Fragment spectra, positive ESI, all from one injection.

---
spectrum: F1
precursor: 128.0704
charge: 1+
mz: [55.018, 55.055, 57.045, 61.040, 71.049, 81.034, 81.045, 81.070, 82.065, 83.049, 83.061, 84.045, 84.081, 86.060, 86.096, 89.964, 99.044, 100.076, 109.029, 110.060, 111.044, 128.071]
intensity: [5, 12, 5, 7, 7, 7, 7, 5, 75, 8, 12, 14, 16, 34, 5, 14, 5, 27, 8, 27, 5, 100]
annotation: ["C3H3O+ (C3H7NO lost)", "C4H7+ (C2H3NO2 lost)", null, null, "C4H7O+ (C2H3NO lost)", "C5H5O+ (CH5NO lost)", null, null, "C5H8N+ (CH2O2 lost)", "C5H7O+ (CH3NO lost)", null, "C4H6NO+ (C2H4O lost)", "C5H10N+ (CO2 lost)", "C4H8NO+ (C2H2O lost)", null, null, "C5H7O2+ (CH3N lost)", "C5H10NO+ (CO lost)", null, "C6H8NO+ (H2O lost)", "C6H7O2+ (NH3 lost)", "C6H10NO2+ precursor"]
ID: Ion formula C6H10NO2+; adduct and structure open. Estimated probability 1.00. Retention 4.4 min.

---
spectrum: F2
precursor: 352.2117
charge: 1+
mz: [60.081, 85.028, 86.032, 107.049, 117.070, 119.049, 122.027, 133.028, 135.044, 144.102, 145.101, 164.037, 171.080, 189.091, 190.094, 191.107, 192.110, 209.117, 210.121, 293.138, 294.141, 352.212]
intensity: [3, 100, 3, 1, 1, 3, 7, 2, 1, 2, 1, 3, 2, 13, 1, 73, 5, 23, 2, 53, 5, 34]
annotation: [null, "C4H5O2+", null, null, null, null, null, null, null, null, null, null, null, "C12H13O2+", null, "C12H15O2+", null, "C12H17O3+", null, "C16H21O5+ (C3H9N lost)", null, "C19H30NO5+ precursor"]
ID: Ion formula C19H30NO5+; adduct and structure open. Estimated probability 0.98. Retention 4.4 min.

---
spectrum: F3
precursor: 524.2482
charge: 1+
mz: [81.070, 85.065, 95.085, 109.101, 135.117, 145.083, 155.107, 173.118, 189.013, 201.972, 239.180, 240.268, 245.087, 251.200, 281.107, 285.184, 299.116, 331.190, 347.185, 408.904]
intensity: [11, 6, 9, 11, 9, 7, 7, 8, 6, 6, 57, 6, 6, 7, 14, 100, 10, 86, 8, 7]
annotation: ["C6H9+", "C5H9O+", "C7H11+", "C8H13+", "C10H15+", null, "C9H15O2+", "C9H17O3+", null, null, "C18H23+", null, "C7H17O9+", "C16H27O2+", null, "C19H25O2+", null, "C20H27O4+", "C20H27O5+", null]
ID: C26H38NO10+; most likely C26H34O10 as [M+NH4]+. No structure assigned. Estimated probability 0.94. Retention 4.4 min.

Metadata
Organism: Homo sapiens
Instrument: Q Exactive
Preparation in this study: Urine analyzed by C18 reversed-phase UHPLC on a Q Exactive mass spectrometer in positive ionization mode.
Method: C18 RP-UHPLC positive mode, Q Exactive
Clinical group: type 1 diabetes
Material: urine
Dataset: SEED Grants - - Urine
Accession: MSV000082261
